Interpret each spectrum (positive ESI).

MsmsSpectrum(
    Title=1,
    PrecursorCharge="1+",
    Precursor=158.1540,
    peak_list={50.0474: 28, 55.0545: (46, "C4H7+"), 56.0497: (304, "C3H6N+"), 57.0702: (242, "C4H9+"), 67.0543: (37, "C5H7+"), 69.0699: (148, "C5H9+"), 70.0650: (63, "C4H8N+"), 71.0491: (129, "C4H7O+"), 74.0238: 37, 74.9375: 80, 75.9355: 125, 81.0698: (213, "C6H9+"), 83.0853: (41, "C6H11+"), 84.0809: (68, "C5H10N+"), 85.0645: (183, "C5H9O+"), 86.0964: (288, "C5H12N+"), 93.9459: 38, 95.0856: (86, "C7H11+"), 97.0077: 60, 98.0964: (37, "C6H12N+"), 99.0804: (44, "C6H11O+"), 102.0550: 203, 102.0913: (213, "C5H12NO+"), 112.0755: 69, 112.1121: (621, "C7H14N+"), 113.0593: 45, 115.9639: 33, 123.1168: (85, "C9H15+"), 125.0024: 102, 130.1223: (82, "C7H16NO+"), 133.9744: 75, 134.9718: 50, 140.1432: (282, "C9H18N+"), 153.0929: 36, 158.1540: (1000, "precursor")}
)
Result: C9H20NO+; most likely C9H19NO as [M+H]+. No structure assigned. (p = 0.96). RT = 7.2 min

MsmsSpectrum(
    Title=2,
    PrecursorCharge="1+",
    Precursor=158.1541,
    peak_list={56.0497: (281, "C3H6N+"), 57.0701: (319, "C4H9+"), 67.0543: (98, "C5H7+"), 69.0700: (165, "C5H9+"), 70.0653: (130, "C4H8N+"), 71.0493: (169, "C4H7O+"), 71.0857: (48, "C5H11+"), 74.0235: 68, 74.9376: 97, 75.9355: 87, 81.0699: (214, "C6H9+"), 84.0806: (75, "C5H10N+"), 85.0649: (164, "C5H9O+"), 86.0963: (211, "C5H12N+"), 97.0077: 98, 102.0552: 167, 102.0914: (289, "C5H12NO+"), 106.9920: 44, 112.0757: 64, 112.1122: (688, "C7H14N+"), 113.0599: 60, 123.1170: (49, "C9H15+"), 125.0027: 242, 132.8903: 46, 133.9751: 79, 134.9721: 76, 140.1436: (260, "C9H18N+"), 158.1541: (1000, "precursor")}
)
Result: C9H20NO+; most likely C9H19NO as [M+H]+. No structure assigned. (p = 0.94). RT = 6.9 min

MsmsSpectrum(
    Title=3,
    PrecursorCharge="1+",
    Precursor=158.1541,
    peak_list={55.0545: (66, "C4H7+"), 56.0498: (330, "C3H6N+"), 57.0702: (229, "C4H9+"), 58.0654: (44, "C3H8N+"), 67.0544: (55, "C5H7+"), 69.0700: (162, "C5H9+"), 70.0651: (142, "C4H8N+"), 70.0689: 38, 71.0492: (310, "C4H7O+"), 74.0237: 49, 74.9375: 91, 75.9354: 48, 81.0699: (373, "C6H9+"), 83.0855: (81, "C6H11+"), 84.0808: (87, "C5H10N+"), 85.0649: (167, "C5H9O+"), 86.0964: (265, "C5H12N+"), 88.0756: (62, "C4H10NO+"), 95.0854: (94, "C7H11+"), 97.0079: 39, 98.0963: (53, "C6H12N+"), 102.0550: 149, 102.0911: (239, "C5H12NO+"), 112.0756: 79, 112.1121: (732, "C7H14N+"), 113.0597: 109, 115.9640: 54, 123.1169: (124, "C9H15+"), 125.0019: 61, 133.9743: 86, 134.9721: 103, 140.1431: (337, "C9H18N+"), 158.1538: (1000, "precursor")}
)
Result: C9H20NO+; most likely C9H19NO as [M+H]+. No structure assigned. (p = 0.96). RT = 7.3 min

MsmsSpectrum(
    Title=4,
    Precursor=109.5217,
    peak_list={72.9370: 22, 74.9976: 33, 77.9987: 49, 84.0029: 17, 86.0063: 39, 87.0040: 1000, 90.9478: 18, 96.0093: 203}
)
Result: Unassigned. RT = 7.3 min

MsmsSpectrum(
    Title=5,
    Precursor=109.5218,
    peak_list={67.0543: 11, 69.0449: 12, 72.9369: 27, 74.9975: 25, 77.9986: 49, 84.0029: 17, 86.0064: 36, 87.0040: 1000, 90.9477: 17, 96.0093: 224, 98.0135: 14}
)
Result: Unknown. RT = 7.1 min

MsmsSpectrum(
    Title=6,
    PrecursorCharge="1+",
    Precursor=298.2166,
    peak_list={55.0546: (9, "C4H7+"), 86.0964: 6, 158.0592: 6, 159.0678: (178, "C10H9NO+•"), 160.0758: (13, "C10H10NO+"), 166.1592: (8, "C11H20N+"), 172.0756: (161, "C11H10NO+"), 173.0833: (28, "C11H11NO+•"), 184.0759: (9, "C12H10NO+"), 185.0834: 5, 186.0915: (18, "C12H12NO+"), 198.0913: (11, "C13H12NO+"), 199.0986: 7, 200.1063: 7, 220.2059: 37, 221.1893: (8, "C15H25O+"), 238.2163: 28, 280.2265: 10, 298.2163: (1000, "precursor")}
)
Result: C20H28NO+; most likely C20H27NO as [M+H]+. No structure assigned. Likely class: Quinolines and derivatives. (p = 0.98). RT = 7.0 min.
Candidates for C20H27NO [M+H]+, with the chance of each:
  CCCCCC=CCCCCc1cc(=O)c2ccccc2[nH]1 (in silico) 10%
  none of these 90%

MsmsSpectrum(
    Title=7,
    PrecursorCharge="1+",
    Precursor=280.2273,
    peak_list={53.0107: 44, 71.0493: (80, "C4H7O+"), 74.9732: 57, 81.0701: (75, "C6H9+"), 95.0849: (65, "C7H11+"), 114.9017: 49, 132.0826: 57, 145.9328: 51, 161.0261: 62, 166.1591: (218, "C11H20N+"), 166.2037: 53, 220.2059: (542, "C15H26N+"), 221.1891: (119, "C15H25O+"), 221.8492: 55, 238.2165: (1000, "C15H28NO+"), 280.2265: (209, "precursor")}
)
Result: Composition C17H30NO2+; not identified further. (p = 0.99). RT = 6.9 min

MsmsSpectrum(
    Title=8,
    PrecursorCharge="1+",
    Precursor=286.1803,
    peak_list={55.0545: (15, "C4H7+"), 108.9248: 14, 146.0602: (105, "C9H8NO+"), 162.1851: 15, 174.0549: (43, "C10H8NO2+"), 175.0626: (229, "C10H9NO2+•"), 186.0547: (36, "C11H8NO2+"), 188.0705: (47, "C11H10NO2+"), 234.8993: 34, 249.8247: 16, 262.8934: 34, 286.1799: (1000, "precursor")}
)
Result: C18H24NO2+; most likely C18H23NO2 as [M+H]+. No structure assigned. Likely class: Quinolines and derivatives. (p = 0.94). RT = 7.1 min.
Candidates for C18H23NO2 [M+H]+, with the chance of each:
  1-hydroxy-2-(non-1-en-1-yl)quinolin-4-one, CCCCCCCC=Cc1cc(=O)c2ccccc2n1O 25%
  CCCCCCCC=Cc1[nH]c2ccccc2c(=O)c1O (in silico) 9%
  none of these 66%

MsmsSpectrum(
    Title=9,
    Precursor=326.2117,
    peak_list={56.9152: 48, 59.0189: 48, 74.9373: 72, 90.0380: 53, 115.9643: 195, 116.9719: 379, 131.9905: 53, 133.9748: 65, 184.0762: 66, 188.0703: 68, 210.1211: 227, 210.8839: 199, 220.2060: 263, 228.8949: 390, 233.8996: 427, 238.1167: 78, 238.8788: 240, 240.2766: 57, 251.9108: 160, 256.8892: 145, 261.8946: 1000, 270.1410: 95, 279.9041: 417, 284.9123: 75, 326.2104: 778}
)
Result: No annotation. RT = 7.1 min

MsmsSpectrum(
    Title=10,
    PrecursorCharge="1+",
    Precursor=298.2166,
    peak_list={158.0600: (7, "C10H8NO+"), 159.0677: (207, "C10H9NO+•"), 160.0755: (9, "C10H10NO+"), 172.0754: (149, "C11H10NO+"), 173.0836: (32, "C11H11NO+•"), 184.0755: (12, "C12H10NO+"), 185.0821: 8, 186.0914: (19, "C12H12NO+"), 198.0912: (8, "C13H12NO+"), 200.1076: (7, "C13H14NO+"), 298.2162: (1000, "precursor")}
)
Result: Level 3: C20H27NO | [M+H]+ | CCCCCCCCC=CCc1cc(=O)c2ccccc2[nH]1 or isomer Chain, branch and double-bond positions are not determined. RT = 6.9 min

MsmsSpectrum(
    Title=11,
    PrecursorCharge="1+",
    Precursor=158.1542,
    peak_list={56.0498: (306, "C3H6N+"), 57.0702: (286, "C4H9+"), 65.9064: 40, 67.0543: (78, "C5H7+"), 69.0700: (216, "C5H9+"), 70.0652: (142, "C4H8N+"), 71.0493: (218, "C4H7O+"), 74.9375: 94, 75.9354: 98, 78.9978: 35, 81.0699: (223, "C6H9+"), 84.0807: (123, "C5H10N+"), 85.0647: (108, "C5H9O+"), 86.0913: 55, 86.0962: (337, "C5H12N+"), 93.9462: 63, 95.0491: 52, 95.0854: (112, "C7H11+"), 97.0075: 66, 98.0965: (71, "C6H12N+"), 102.0550: 168, 102.0913: (167, "C5H12NO+"), 112.0755: 88, 112.1120: (715, "C7H14N+"), 113.0603: 57, 123.1168: (53, "C9H15+"), 125.0026: 141, 130.1225: (52, "C7H16NO+"), 140.1434: (312, "C9H18N+"), 141.1277: (56, "C9H17O+"), 158.1538: (1000, "precursor")}
)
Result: C9H20NO+; most likely C9H19NO as [M+H]+. No structure assigned. (p = 0.82). RT = 7.1 min

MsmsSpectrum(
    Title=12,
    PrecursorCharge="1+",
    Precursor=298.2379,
    peak_list={50.8996: 77, 70.9581: 77, 86.0964: (256, "C5H12N+"), 159.0680: 827, 166.1585: (203, "C11H20N+"), 170.0178: 89, 172.0752: 308, 220.2061: (838, "C15H26N+"), 221.1888: 118, 233.8990: 244, 238.2161: (1000, "C15H28NO+"), 260.1919: 86, 280.2278: (316, "C17H30NO2+")}
)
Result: Composition C17H32NO3+; not identified further. (p = 0.98). RT = 7.1 min

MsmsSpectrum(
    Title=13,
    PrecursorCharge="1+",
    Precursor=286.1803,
    peak_list={69.0699: (11, "C5H9+"), 116.9721: 5, 146.0600: (49, "C9H8NO+"), 174.0547: (28, "C10H8NO2+"), 175.0628: (116, "C10H9NO2+•"), 176.0706: (9, "C10H10NO2+"), 186.0549: (175, "C11H8NO2+"), 188.0707: (39, "C11H10NO2+"), 189.0789: 5, 200.0700: (11, "C12H10NO2+"), 201.0783: 7, 202.0868: (22, "C12H12NO2+"), 234.8983: 8, 244.8845: 6, 262.8940: 20, 280.9066: 7, 286.1799: (1000, "precursor")}
)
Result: C18H24NO2+; most likely C18H23NO2 as [M+H]+. No structure assigned. (p = 0.96). RT = 7.4 min.
Candidates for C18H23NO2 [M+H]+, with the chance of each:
  1-hydroxy-2-(non-1-en-1-yl)quinolin-4-one, CCCCCCCC=Cc1cc(=O)c2ccccc2n1O 21%
  CCCCCCCC=Cc1[nH]c2ccccc2c(=O)c1O (in silico) 16%
  none of these 63%

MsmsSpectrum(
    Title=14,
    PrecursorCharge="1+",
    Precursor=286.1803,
    peak_list={69.0696: (9, "C5H9+"), 86.0962: (9, "C5H12N+"), 105.0495: 8, 116.9713: 11, 146.0598: (59, "C9H8NO+"), 147.0677: 12, 174.0549: (39, "C10H8NO2+"), 175.0628: (149, "C10H9NO2+•"), 186.0546: (154, "C11H8NO2+"), 188.0708: (41, "C11H10NO2+"), 200.0718: 8, 202.0857: (15, "C12H12NO2+"), 211.8805: 8, 262.8940: 24, 286.1798: (1000, "precursor")}
)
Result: C18H24NO2+; most likely C18H23NO2 as [M+H]+. No structure assigned. (p = 0.96). RT = 7.2 min.
Candidates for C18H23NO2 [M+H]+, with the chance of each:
  1-hydroxy-2-(non-1-en-1-yl)quinolin-4-one, CCCCCCCC=Cc1cc(=O)c2ccccc2n1O 21%
  CCCCCCCC=Cc1[nH]c2ccccc2c(=O)c1O (in silico) 16%
  none of these 63%

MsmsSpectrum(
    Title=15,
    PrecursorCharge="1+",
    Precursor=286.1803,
    peak_list={116.9720: 6, 146.0600: (50, "C9H8NO+"), 174.0551: (28, "C10H8NO2+"), 175.0628: (113, "C10H9NO2+•"), 186.0548: (179, "C11H8NO2+"), 188.0707: (46, "C11H10NO2+"), 189.0782: 5, 200.0706: (14, "C12H10NO2+"), 202.0862: (17, "C12H12NO2+"), 239.8783: 5, 262.8947: 11, 286.1798: (1000, "precursor")}
)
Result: C18H24NO2+; most likely C18H23NO2 as [M+H]+. No structure assigned. (p = 0.96). RT = 7.3 min.
Candidates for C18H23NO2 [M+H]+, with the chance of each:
  1-hydroxy-2-(non-1-en-1-yl)quinolin-4-one, CCCCCCCC=Cc1cc(=O)c2ccccc2n1O 30%
  CCCCCCCC=Cc1[nH]c2ccccc2c(=O)c1O (in silico) 12%
  none of these 58%

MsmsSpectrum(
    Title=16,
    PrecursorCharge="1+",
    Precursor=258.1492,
    peak_list={65.0651: 20, 74.9075: 22, 146.0598: (79, "C9H8NO+"), 175.0628: (104, "C10H9NO2+•"), 186.0546: (199, "C11H8NO2+"), 202.0857: (30, "C12H12NO2+"), 236.1656: 25, 258.1487: (1000, "precursor")}
)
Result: C16H20NO2+; most likely C16H19NO2 as [M+H]+. No structure assigned. (p = 0.93). RT = 7.1 min.
Candidates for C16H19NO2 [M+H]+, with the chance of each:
  CCCCCC=Cc1[nH]c2ccccc2c(=O)c1O (in silico) 11%
  3-[(E)-hept-2-enyl]-1-hydroxyquinolin-4-one, CCCCC=CCc1cn(O)c2ccccc2c1=O 10%
  none of these 79%

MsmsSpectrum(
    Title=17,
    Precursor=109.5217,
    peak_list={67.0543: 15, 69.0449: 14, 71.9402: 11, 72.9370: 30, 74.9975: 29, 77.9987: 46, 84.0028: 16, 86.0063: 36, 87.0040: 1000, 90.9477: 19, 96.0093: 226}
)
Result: No confident match or formula. RT = 6.8 min

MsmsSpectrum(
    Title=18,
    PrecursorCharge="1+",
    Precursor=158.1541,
    peak_list={55.0546: (49, "C4H7+"), 56.0498: (251, "C3H6N+"), 57.0701: (229, "C4H9+"), 65.0381: (33, "C5H5+"), 67.0544: (51, "C5H7+"), 69.0700: (142, "C5H9+"), 70.0651: (85, "C4H8N+"), 71.0492: (177, "C4H7O+"), 72.0811: (37, "C4H10N+"), 74.0236: 44, 74.9375: 76, 75.9354: 67, 81.0699: (154, "C6H9+"), 84.0808: (92, "C5H10N+"), 85.0648: (125, "C5H9O+"), 86.0962: (280, "C5H12N+"), 93.9461: 40, 95.0486: 56, 95.0856: (63, "C7H11+"), 97.0074: 95, 98.0965: (56, "C6H12N+"), 102.0551: 159, 102.0913: (145, "C5H12NO+"), 112.0758: 81, 112.1120: (559, "C7H14N+"), 115.9643: 51, 116.9675: 43, 123.1167: (60, "C9H15+"), 125.0027: 155, 133.9745: 56, 134.9717: 64, 140.1430: (228, "C9H18N+"), 141.1273: (40, "C9H17O+"), 158.1538: (1000, "precursor")}
)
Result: C9H20NO+; most likely C9H19NO as [M+H]+. No structure assigned. (p = 0.82). RT = 7.0 min

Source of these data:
Organism: Pseudomonas aeruginosa
MS platform: Q Exactive
Health: cystic fibrosis clinical isolate
Extract: ethyl acetate then methanol
Strain: isolate VVP3
Medium: Lysogeny Broth (LB)
Material: culture
Project: P aeruginosa specialized metabolome
Tags: cystic fibrosis, pseudomonas
